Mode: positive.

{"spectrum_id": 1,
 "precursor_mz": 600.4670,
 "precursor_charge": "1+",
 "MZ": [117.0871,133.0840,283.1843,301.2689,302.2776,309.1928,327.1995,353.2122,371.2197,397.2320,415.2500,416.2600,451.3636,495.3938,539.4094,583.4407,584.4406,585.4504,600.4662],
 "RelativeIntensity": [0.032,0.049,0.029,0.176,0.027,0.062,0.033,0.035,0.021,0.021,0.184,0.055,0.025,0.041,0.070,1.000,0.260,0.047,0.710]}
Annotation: Composition C30H66NO10+; not identified further. Likely class: Organooxygen compounds. RT = 1619 s.
Peaks:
  133.0840 C6H13O3+
  301.2689 C18H37O3+
  415.2500 C18H39O10+
  539.4094 C28H59O9+
  583.4407 C30H63O10+
  584.4406 C29H62NO10+
  600.4662 precursor

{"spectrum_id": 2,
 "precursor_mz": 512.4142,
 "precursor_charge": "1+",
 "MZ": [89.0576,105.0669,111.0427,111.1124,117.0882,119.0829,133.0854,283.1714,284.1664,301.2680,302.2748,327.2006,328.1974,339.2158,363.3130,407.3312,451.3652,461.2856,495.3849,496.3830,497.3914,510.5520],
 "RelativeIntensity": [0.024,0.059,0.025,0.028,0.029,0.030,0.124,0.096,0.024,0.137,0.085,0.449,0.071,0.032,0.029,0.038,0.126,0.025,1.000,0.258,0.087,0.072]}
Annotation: Composition C26H58NO8+; not identified further. Likely class: Organooxygen compounds. RT = 1631 s.
Peaks:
  133.0854 C6H13O3+
  283.1714 C12H27O7+
  327.2006 C14H31O8+
  328.1974 C13H30NO8+
  451.3652 C24H51O7+
  495.3849 C26H55O8+
  496.3830 C25H54NO8+

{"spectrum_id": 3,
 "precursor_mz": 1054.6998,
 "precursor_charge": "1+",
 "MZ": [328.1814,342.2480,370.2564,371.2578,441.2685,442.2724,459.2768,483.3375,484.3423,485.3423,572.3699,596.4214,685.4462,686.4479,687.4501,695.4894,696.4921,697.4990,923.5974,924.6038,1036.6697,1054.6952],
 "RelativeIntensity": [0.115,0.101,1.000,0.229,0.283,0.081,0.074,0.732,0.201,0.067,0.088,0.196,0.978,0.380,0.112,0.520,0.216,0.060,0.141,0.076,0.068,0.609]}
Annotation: Best ion formula, uncertain: C53H96N7O14+. This ion alone may not settle the call. RT = 1662 s

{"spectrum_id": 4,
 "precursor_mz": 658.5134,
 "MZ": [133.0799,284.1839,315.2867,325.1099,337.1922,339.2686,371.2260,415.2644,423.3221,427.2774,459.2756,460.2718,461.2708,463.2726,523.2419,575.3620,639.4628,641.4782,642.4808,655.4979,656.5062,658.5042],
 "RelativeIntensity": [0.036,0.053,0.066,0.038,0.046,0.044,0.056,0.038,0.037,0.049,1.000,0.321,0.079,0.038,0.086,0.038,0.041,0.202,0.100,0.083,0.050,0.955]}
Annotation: Unassigned. RT = 1677 s

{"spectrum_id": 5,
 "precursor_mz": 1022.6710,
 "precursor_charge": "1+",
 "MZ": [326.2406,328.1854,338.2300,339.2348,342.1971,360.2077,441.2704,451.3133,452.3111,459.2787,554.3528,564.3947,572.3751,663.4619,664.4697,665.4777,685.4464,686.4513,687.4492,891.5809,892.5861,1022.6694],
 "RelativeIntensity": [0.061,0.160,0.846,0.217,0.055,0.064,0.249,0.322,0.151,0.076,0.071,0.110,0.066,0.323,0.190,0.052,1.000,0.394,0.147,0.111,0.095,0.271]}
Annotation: Composition C52H92N7O13+; not identified further. This ion alone may not settle the call. RT = 1720 s

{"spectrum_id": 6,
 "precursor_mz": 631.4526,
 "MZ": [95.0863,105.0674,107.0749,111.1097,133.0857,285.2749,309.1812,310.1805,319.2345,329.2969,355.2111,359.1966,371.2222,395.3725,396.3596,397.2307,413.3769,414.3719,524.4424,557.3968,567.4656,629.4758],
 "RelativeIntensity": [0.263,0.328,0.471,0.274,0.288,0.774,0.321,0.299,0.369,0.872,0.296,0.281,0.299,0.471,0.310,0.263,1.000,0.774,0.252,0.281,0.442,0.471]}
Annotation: Unknown. RT = 1720 s

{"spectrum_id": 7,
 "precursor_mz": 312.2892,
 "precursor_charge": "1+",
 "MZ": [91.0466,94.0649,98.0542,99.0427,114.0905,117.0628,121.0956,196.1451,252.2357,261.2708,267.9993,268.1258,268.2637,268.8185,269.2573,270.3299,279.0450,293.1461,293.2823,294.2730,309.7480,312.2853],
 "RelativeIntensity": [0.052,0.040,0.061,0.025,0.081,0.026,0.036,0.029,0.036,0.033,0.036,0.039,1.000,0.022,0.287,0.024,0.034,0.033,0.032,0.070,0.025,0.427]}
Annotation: Composition C19H38NO2+; not identified further. RT = 1745 s.
Peaks:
  94.0649 C6H8N+
  114.0905 C6H12NO+
  268.2637 C17H34NO+
  312.2853 precursor

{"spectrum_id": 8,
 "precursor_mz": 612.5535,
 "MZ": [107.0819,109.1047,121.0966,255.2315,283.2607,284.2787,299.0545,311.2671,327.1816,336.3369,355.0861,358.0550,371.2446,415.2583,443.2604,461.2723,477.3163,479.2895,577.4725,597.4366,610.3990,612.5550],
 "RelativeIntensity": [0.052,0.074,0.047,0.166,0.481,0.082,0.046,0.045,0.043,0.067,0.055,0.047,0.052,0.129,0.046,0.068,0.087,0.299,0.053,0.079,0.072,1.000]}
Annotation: Unknown. RT = 1748 s

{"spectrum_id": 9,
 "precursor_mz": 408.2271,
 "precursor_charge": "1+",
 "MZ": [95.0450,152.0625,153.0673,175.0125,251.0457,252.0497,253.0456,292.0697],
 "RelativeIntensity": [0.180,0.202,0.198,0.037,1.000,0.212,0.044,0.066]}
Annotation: Composition C22H35NO4P+; not identified further. Likely class: Organic phosphoric acids and derivatives. RT = 1777 s.
Peaks:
  251.0457 C12H12O4P+

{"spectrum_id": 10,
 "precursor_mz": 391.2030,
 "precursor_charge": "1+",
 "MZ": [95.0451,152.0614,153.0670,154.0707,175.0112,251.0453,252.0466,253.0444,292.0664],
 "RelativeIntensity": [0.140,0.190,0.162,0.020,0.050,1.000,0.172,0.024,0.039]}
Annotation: Ion C22H32O4P+, likely [M+H]+ of C22H31O4P; structure open. Likely class: Organic phosphoric acids and derivatives. RT = 1788 s.
Structure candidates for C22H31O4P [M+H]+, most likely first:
  0.30 Isodecyl diphenyl phosphate, CC(C)CCCCCCCOP(=O)(Oc1ccccc1)Oc1ccccc1
  0.07 decyl diphenyl phosphate, CCCCCCCCCCOP(=O)(Oc1ccccc1)Oc1ccccc1
  0.05 3-ethyloctan-3-yl diphenyl phosphate, CCCCCC(CC)(CC)OP(=O)(Oc1ccccc1)Oc1ccccc1
  0.03 3,7-dimethyloctyl diphenyl phosphate, CC(C)CCCC(C)CCOP(=O)(Oc1ccccc1)Oc1ccccc1
  0.55 none of these
Peaks:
  153.0670 C5H14O3P+
  251.0453 C12H12O4P+

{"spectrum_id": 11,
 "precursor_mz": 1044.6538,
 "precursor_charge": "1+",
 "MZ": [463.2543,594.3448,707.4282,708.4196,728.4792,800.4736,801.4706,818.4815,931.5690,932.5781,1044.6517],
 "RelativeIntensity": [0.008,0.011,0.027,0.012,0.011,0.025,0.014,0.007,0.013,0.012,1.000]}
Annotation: Best ion formula, uncertain: C52H91N7NaO13+. Likely class: Peptidomimetics. RT = 1804 s.
Structure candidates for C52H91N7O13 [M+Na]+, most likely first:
  0.06 CCC(C)CCCCCCCC1CC(=O)NC(CCC(=O)O)C(=O)NC(CC(C)C)C(=O)NC(CC(C)C)C(=O)NC(C(C)C)C(=O)NC(CC(=O)O)C(=O)NC(CC(C)C)C(=O)NC(CC(C)C)C(=O)O1
  0.06 CCC(C)C1NC(=O)C(CC(C)C)NC(=O)C(CC(=O)O)NC(=O)C(C(C)C)NC(=O)C(CC(C)C)NC(=O)C(CC(C)C)NC(=O)C(CCC(=O)O)NC(=O)CC(CCCCCCCCC(C)C)OC1=O
  0.04 Surfactin B, CC(C)CCCCCCCCC1CC(=O)NC(CCC(=O)O)C(=O)NC(CC(C)C)C(=O)NC(CC(C)C)C(=O)NC(C(C)C)C(=O)NC(CC(=O)O)C(=O)NC(CC(C)C)C(=O)NC(CC(C)C)C(=O)O1
  0.84 none of these

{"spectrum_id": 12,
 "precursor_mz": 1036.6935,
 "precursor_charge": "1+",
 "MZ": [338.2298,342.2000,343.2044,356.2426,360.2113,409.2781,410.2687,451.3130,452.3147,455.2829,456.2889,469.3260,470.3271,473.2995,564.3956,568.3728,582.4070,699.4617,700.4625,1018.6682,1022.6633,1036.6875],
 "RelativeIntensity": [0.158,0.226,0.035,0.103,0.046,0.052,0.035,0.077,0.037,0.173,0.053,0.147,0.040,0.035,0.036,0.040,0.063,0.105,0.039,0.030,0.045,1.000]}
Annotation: Ion C53H94N7O13+, likely [M+H]+ of C53H93N7O13; structure open. Likely class: Peptidomimetics. RT = 1836 s.
Peaks:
  1018.6682 C53H92N7O12+
  1022.6633 C52H92N7O13+
  1036.6875 precursor

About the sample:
Organism: Bacillus velezensis
MS platform: micrOTOF-Q II
Preparation in this study: Cultures in A1 liquid medium extracted with ethyl acetate; reverse phase C18 LC-MS on micrOTOF-Q II, electrospray positive mode.
Study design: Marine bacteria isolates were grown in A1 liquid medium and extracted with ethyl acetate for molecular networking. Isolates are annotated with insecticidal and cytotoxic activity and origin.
This injection: extract: ethyl acetate; method: C18 reverse phase, ESI positive, micrOTOF-Q II; material: bacterial culture extract; insecticidal activity class: C; medium: A1 liquid medium
Study: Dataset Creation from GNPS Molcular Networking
